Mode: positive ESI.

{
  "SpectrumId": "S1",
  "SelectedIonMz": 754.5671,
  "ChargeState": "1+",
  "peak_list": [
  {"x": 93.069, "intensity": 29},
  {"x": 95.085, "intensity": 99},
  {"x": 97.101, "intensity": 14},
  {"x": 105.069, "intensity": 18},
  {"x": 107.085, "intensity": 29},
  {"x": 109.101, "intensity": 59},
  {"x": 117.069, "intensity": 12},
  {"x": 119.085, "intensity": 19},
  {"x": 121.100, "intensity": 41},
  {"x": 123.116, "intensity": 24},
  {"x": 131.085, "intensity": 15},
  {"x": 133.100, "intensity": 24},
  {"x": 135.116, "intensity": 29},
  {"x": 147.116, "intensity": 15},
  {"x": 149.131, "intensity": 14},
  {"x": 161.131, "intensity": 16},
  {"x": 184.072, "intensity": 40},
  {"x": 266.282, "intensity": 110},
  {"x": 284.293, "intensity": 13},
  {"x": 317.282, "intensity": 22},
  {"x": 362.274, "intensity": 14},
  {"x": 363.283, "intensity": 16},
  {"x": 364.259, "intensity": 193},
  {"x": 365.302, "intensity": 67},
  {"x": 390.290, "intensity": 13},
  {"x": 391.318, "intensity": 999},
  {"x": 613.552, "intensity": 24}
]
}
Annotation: The ion is C43H81NO7P+. (p = 1.00). Retention time: 58.7 min.
Fragment ions: 95.085 C7H11+ | 109.101 C8H13+ | 121.100 C9H13+ | 266.282 C18H36N+ | 364.259 C18H39NO4P+ | 365.302 C23H41O3+ | 391.318 C25H43O3+

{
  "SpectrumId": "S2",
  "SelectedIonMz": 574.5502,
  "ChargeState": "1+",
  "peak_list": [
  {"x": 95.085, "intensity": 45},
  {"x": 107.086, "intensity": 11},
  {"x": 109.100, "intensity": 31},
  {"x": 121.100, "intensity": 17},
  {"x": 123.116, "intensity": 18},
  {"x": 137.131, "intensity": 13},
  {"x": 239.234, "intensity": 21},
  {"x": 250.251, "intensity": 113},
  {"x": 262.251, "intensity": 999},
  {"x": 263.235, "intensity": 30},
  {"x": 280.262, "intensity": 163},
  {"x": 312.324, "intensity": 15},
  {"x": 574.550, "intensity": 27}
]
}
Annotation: The ion is C38H72NO2+. (p = 1.00). Retention time: 58.8 min.
Fragment ions: 95.085 C7H11+ | 250.251 C17H32N+ | 262.251 C18H32N+ | 280.262 C18H34NO+ | 574.550 C38H72NO2+ precursor

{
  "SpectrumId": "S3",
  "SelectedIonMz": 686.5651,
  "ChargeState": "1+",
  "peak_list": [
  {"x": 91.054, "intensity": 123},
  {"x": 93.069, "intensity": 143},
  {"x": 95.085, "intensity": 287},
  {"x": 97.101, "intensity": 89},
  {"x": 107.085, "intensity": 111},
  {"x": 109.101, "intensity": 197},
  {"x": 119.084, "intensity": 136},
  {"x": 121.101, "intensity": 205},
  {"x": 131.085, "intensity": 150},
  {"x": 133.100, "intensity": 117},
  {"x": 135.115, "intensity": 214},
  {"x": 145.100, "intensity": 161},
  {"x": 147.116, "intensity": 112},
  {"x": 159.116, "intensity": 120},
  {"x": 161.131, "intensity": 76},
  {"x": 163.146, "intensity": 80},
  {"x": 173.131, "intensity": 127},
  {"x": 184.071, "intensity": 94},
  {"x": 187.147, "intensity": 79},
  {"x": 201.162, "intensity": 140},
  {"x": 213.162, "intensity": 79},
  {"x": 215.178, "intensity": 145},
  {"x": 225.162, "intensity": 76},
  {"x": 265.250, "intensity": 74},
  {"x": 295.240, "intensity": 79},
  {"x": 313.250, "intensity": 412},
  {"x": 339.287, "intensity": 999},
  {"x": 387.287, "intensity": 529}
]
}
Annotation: Likely formula C43H72O5 ([M+NH4]+, ion C43H76NO5+). (p = 0.98). Retention time: 58.9 min.
Fragment ions: 91.054 C7H7+ | 93.069 C7H9+ | 95.085 C7H11+ | 97.101 C7H13+ | 107.085 C8H11+ | 109.101 C8H13+ | 119.084 C9H11+ | 121.101 C9H13+ | 131.085 C10H11+ | 133.100 C10H13+ | 135.115 C10H15+ | 145.100 C11H13+ | 147.116 C11H15+ | 159.116 C12H15+ | 161.131 C12H17+ | 163.146 C12H19+ | 173.131 C13H17+ | 187.147 C14H19+ | 201.162 C15H21+ | 213.162 C16H21+ | 215.178 C16H23+ | 225.162 C17H21+ | 265.250 C18H33O+ | 295.240 C22H31+ | 313.250 C22H33O+ | 339.287 C21H39O3+ | 387.287 C25H39O3+

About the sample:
Organism or sample type: Mus musculus
Strain: C57BL/6J
Material: lung
Method: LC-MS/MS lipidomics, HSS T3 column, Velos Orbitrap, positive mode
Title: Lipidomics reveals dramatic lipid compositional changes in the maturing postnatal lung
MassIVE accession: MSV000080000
